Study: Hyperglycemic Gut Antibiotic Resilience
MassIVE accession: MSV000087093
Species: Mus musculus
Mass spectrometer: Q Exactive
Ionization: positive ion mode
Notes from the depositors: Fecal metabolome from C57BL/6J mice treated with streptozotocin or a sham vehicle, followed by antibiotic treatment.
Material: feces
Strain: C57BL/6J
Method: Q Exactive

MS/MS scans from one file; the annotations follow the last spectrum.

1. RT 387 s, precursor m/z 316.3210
{"ms2": [[57.0701,15,"C4H9+"],[70.0652,13],[71.0855,9,"C5H11+"],[85.1011,4,"C6H13+"],[88.0756,21],[106.0863,28],[298.3106,1],[316.3207,100,"C19H42NO2+ (precursor)"]]}
2. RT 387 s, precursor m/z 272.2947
{"ms2": [[57.0701,23,"C4H9+"],[62.0601,17,"C2H8NO+"],[66.0054,6],[69.0451,5],[71.0856,12,"C5H11+"],[85.1009,8,"C6H13+"],[108.9226,7],[195.1373,10],[254.2467,7],[272.2942,100,"C17H38NO+ (precursor)"]]}
3. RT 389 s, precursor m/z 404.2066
{"ms2": [[58.9497,6],[69.0334,15,"C4H5O+"],[93.0698,13,"C7H9+"],[105.0698,100,"C8H9+"],[121.0647,43,"C8H9O+"],[123.9489,7],[128.8477,7],[250.8892,8],[260.9079,8],[358.0261,8]]}
4. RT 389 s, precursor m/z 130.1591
{"ms2": [[57.0701,9,"C4H9+ loss of C4H11N"],[74.0964,10,"C4H12N+ loss of C4H8"],[86.0964,3,"C5H12N+ loss of C3H8"],[87.0040,1],[88.1121,55,"C5H14N+ loss of C3H6"],[130.1590,100,"C8H20N+ (precursor)"]]}
5. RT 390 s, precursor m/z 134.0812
{"ms2": [[56.0497,27,"C3H6N+ loss of C2H6O3"],[57.0338,28,"C3H5O+ loss of C2H7NO2"],[79.0545,6],[86.0601,18,"C4H8NO+ loss of CH4O2"],[104.0707,19,"C4H10NO2+ loss of CH2O"],[116.0704,29,"C5H10NO2+ loss of H2O"],[127.8429,5],[134.0811,100,"C5H12NO3+ (precursor)"]]}
6. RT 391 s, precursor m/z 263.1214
{"ms2": [[58.0653,6,"C3H8N+"],[58.9280,6],[58.9951,11,"C2H3S+"],[91.0542,46,"C7H7+"],[128.0528,100,"C6H10NS+"],[142.1800,7],[145.0791,12,"C6H13N2S+"],[176.1514,7],[263.1210,70,"C14H19N2OS+ (precursor)"]]}
7. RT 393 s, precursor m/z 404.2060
{"ms2": [[55.0547,6,"C4H7+"],[57.9107,4],[69.0335,18,"C4H5O+"],[75.0584,4],[93.0697,16,"C7H9+"],[105.0699,100,"C8H9+"],[111.0442,7,"C6H7O2+"],[121.0650,37,"C8H9O+"],[178.9020,5],[302.2552,5],[387.1882,6]]}
8. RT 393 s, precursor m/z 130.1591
{"ms2": [[53.0025,1],[57.0701,8,"C4H9+ loss of C4H11N"],[74.0964,11,"C4H12N+ loss of C4H8"],[86.0964,2,"C5H12N+ loss of C3H8"],[87.0040,2],[88.1120,53,"C5H14N+ loss of C3H6"],[130.1590,100,"C8H20N+ (precursor)"]]}
9. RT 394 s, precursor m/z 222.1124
{"ms2": [[58.0653,51,"C3H8N+"],[91.0540,38,"C7H7+"],[107.0490,7,"C7H7O+"],[108.9655,7],[117.0884,8],[118.0411,22,"C8H6O+•"],[119.0494,59,"C8H7O+"],[135.0439,45,"C8H7O2+ loss of C4H9NO"],[150.9878,8],[163.0390,26,"C9H7O3+ loss of C3H9N"],[178.1222,43,"C11H16NO+ loss of CO2"],[222.1124,100,"C12H16NO3+ (precursor)"]]}
10. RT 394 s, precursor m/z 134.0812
{"ms2": [[56.0497,25,"C3H6N+ loss of C2H6O3"],[57.0338,34,"C3H5O+ loss of C2H7NO2"],[68.0494,8,"C4H6N+ loss of CH6O3"],[86.0601,23,"C4H8NO+ loss of CH4O2"],[104.0706,19,"C4H10NO2+ loss of CH2O"],[116.0478,6],[116.0708,37,"C5H10NO2+ loss of H2O"],[134.0812,100,"C5H12NO3+ (precursor)"]]}
11. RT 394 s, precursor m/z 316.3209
{"ms2": [[57.0701,8,"C4H9+"],[70.0651,13],[71.0855,4,"C5H11+"],[85.1013,2,"C6H13+"],[88.0756,15],[102.0913,3],[106.0863,11],[272.2946,1,"C17H38NO+ loss of C2H4O"],[298.3104,6,"C19H40NO+ loss of H2O"],[298.3420,1],[316.3206,100,"C19H42NO2+ (precursor)"]]}
12. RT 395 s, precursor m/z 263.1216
{"ms2": [[74.0250,5],[91.0542,46,"C7H7+"],[113.0291,10],[128.0529,100,"C6H10NS+"],[223.2693,7],[263.1212,47,"C14H19N2OS+ (precursor)"]]}
13. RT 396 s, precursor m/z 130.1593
{"ms2": [[57.0701,9,"C4H9+ loss of C4H11N"],[74.0964,10,"C4H12N+ loss of C4H8"],[86.0964,3,"C5H12N+ loss of C3H8"],[88.1121,57,"C5H14N+ loss of C3H6"],[130.1591,100,"C8H20N+ (precursor)"]]}
14. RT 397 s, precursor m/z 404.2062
{"ms2": [[65.0221,4],[69.0335,12,"C4H5O+"],[83.0491,7,"C5H7O+"],[93.0698,18,"C7H9+"],[99.0444,4,"C5H7O2+"],[105.0699,100,"C8H9+"],[121.0649,35,"C8H9O+"],[129.0546,7,"C6H9O3+"],[153.0000,4],[267.1205,5],[298.2391,5],[387.1885,5]]}
15. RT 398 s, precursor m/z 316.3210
{"ms2": [[57.0701,9,"C4H9+"],[58.0653,1],[68.0495,1],[70.0652,12],[71.0854,4,"C5H11+"],[85.1012,2,"C6H13+"],[88.0757,16],[102.0914,4],[106.0862,10],[272.2945,1,"C17H38NO+ loss of C2H4O"],[298.3107,6,"C19H40NO+ loss of H2O"],[316.3208,100,"C19H42NO2+ (precursor)"]]}
16. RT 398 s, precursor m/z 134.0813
{"ms2": [[51.9403,5],[54.0308,4],[56.0497,19,"C3H6N+ loss of C2H6O3"],[57.0337,34,"C3H5O+ loss of C2H7NO2"],[86.0600,27,"C4H8NO+ loss of CH4O2"],[88.0756,7,"C4H10NO+ loss of CH2O2"],[104.0706,14,"C4H10NO2+ loss of CH2O"],[112.8558,5],[116.0705,31,"C5H10NO2+ loss of H2O"],[134.0810,100,"C5H12NO3+ (precursor)"]]}
17. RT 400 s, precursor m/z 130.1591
{"ms2": [[57.0701,8,"C4H9+ loss of C4H11N"],[74.0964,11,"C4H12N+ loss of C4H8"],[84.0809,1],[86.0964,3,"C5H12N+ loss of C3H8"],[87.0040,2],[88.1121,55,"C5H14N+ loss of C3H6"],[130.1591,100,"C8H20N+ (precursor)"]]}
18. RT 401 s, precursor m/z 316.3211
{"ms2": [[57.0701,8,"C4H9+"],[70.0652,13],[71.0856,3,"C5H11+"],[85.1011,2,"C6H13+"],[88.0757,16],[102.0914,4],[106.0863,11],[272.2954,1,"C17H38NO+ loss of C2H4O"],[298.3099,6,"C19H40NO+ loss of H2O"],[316.3207,100,"C19H42NO2+ (precursor)"]]}
19. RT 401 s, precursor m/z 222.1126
{"ms2": [[58.0654,52,"C3H8N+"],[59.0731,7],[91.0543,36,"C7H7+"],[107.0493,11,"C7H7O+"],[118.0415,16,"C8H6O+•"],[119.0495,41,"C8H7O+"],[135.0439,46,"C8H7O2+ loss of C4H9NO"],[163.0389,17,"C9H7O3+ loss of C3H9N"],[178.1227,26,"C11H16NO+ loss of CO2"],[222.1124,100,"C12H16NO3+ (precursor)"]]}
20. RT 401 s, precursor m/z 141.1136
{"ms2": [[57.9350,3],[58.0654,8,"C3H8N+ loss of C3H5N3"],[59.9304,3],[71.0602,11,"C3H7N2+ loss of C3H6N2"],[73.0359,2],[73.0396,7],[85.0761,36,"C4H9N2+ loss of C2H4N2"],[97.0648,3],[98.0713,17,"C4H8N3+ loss of C2H5N"],[112.0869,82,"C5H10N3+ loss of CH3N"],[116.9719,17],[118.9673,10],[141.1134,100,"C6H13N4+ (precursor)"]]}

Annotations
1 (316.3210): The ion is C19H42NO2+.
2 (272.2947): Likely formula C17H37NO ([M+H]+, ion C17H38NO+).
Chance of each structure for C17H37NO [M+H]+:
  0.12 CCCCCCCCCCCCCC(C)NCCO (in silico)
  0.10 2-pentadecoxyethanamine, CCCCCCCCCCCCCCCOCCN
  0.78 other
3 (404.2066): Likely formula C22H26O6 ([M+NH4]+, ion C22H30NO6+).
Chance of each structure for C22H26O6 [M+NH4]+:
  0.47 Cc1ccc(C2OC3COC(c4ccc(C)cc4)OC3C(C(O)CO)O2)cc1
  0.09 Cc1ccc(C2OCC(C(O)C(O)C3COC(c4ccc(C)cc4)O3)O2)cc1
  0.04 Cc1ccccc1C1OC2COC(c3ccccc3C)OC2C(C(O)CO)O1
  0.03 Cc1ccc(C2OCC(C3OC(c4ccc(C)cc4)OC3C(O)CO)O2)cc1
  0.37 other
4 (130.1591): The ion is C8H20N+. Likely class: Organonitrogen compounds. Possibly formed in the source.
5 (134.0812): Likely formula C5H11NO3 ([M+H]+, ion C5H12NO3+).
Chance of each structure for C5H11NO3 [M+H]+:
  0.30 [4-(hydroxymethyl)-1,3-oxazolidin-4-yl]methanol, OCC1(CO)COCN1
  0.05 6-amino-1,3-dioxepan-5-ol, NC1COCOCC1O
  0.65 other
6 (263.1214): Likely formula C14H18N2OS ([M+H]+, ion C14H19N2OS+). Likely class: Benzene and substituted derivatives.
Chance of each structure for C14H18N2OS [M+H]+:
  0.06 2-phenyl-N-(piperidine-1-carbothioyl)acetamide, O=C(Cc1ccccc1)NC(=S)N1CCCCC1
  0.04 CC(C)C1=NC(NC(=O)Cc2ccccc2)CS1 (in silico)
  0.90 other
7 (404.2060): Likely formula C22H26O6 ([M+NH4]+, ion C22H30NO6+).
Chance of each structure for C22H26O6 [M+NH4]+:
  0.47 Cc1ccc(C2OC3COC(c4ccc(C)cc4)OC3C(C(O)CO)O2)cc1
  0.09 Cc1ccc(C2OCC(C(O)C(O)C3COC(c4ccc(C)cc4)O3)O2)cc1
  0.04 Cc1ccccc1C1OC2COC(c3ccccc3C)OC2C(C(O)CO)O1
  0.03 Cc1ccc(C2OCC(C3OC(c4ccc(C)cc4)OC3C(O)CO)O2)cc1
  0.37 other
8 (130.1591): The ion is C8H20N+. Likely class: Organonitrogen compounds. Possibly formed in the source.
9 (222.1124): The ion is C12H16NO3+.
10 (134.0812): Likely formula C5H11NO3 ([M+H]+, ion C5H12NO3+).
Chance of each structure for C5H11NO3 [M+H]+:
  0.30 [4-(hydroxymethyl)-1,3-oxazolidin-4-yl]methanol, OCC1(CO)COCN1
  0.05 6-amino-1,3-dioxepan-5-ol, NC1COCOCC1O
  0.65 other
11 (316.3209): The ion is C19H42NO2+.
12 (263.1216): Likely formula C14H18N2OS ([M+H]+, ion C14H19N2OS+).
Chance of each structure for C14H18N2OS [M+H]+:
  0.28 N-benzyl-2-piperidin-1-yl-2-sulfanylideneacetamide, O=C(NCc1ccccc1)C(=S)N1CCCCC1
  0.06 1-(2-phenylacetyl)piperidine-4-carbothioamide, NC(=S)C1CCN(C(=O)Cc2ccccc2)CC1
  0.03 1-(2-phenylacetyl)piperidine-3-carbothioamide, NC(=S)C1CCCN(C(=O)Cc2ccccc2)C1
  0.63 other
13 (130.1593): The ion is C8H20N+. Likely class: Organonitrogen compounds. Possibly formed in the source.
14 (404.2062): Likely formula C22H26O6 ([M+NH4]+, ion C22H30NO6+).
Chance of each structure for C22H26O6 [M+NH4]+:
  0.47 Cc1ccc(C2OC3COC(c4ccc(C)cc4)OC3C(C(O)CO)O2)cc1
  0.09 Cc1ccc(C2OCC(C(O)C(O)C3COC(c4ccc(C)cc4)O3)O2)cc1
  0.04 Cc1ccccc1C1OC2COC(c3ccccc3C)OC2C(C(O)CO)O1
  0.03 Cc1ccc(C2OCC(C3OC(c4ccc(C)cc4)OC3C(O)CO)O2)cc1
  0.37 other
15 (316.3210): The ion is C19H42NO2+.
16 (134.0813): Likely formula C5H11NO3 ([M+H]+, ion C5H12NO3+).
Chance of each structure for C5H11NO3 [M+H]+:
  0.30 [4-(hydroxymethyl)-1,3-oxazolidin-4-yl]methanol, OCC1(CO)COCN1
  0.05 6-amino-1,3-dioxepan-5-ol, NC1COCOCC1O
  0.65 other
17 (130.1591): The ion is C8H20N+. Likely class: Organonitrogen compounds. Possibly formed in the source.
18 (316.3211): The ion is C19H42NO2+.
19 (222.1126): The ion is C12H16NO3+.
20 (141.1136): [M+H]+ of Methenamine (C6H12N4); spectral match. C1N2CN3CN1CN(C2)C3. Compound class: Organoheterocyclic compounds / Triazinanes.
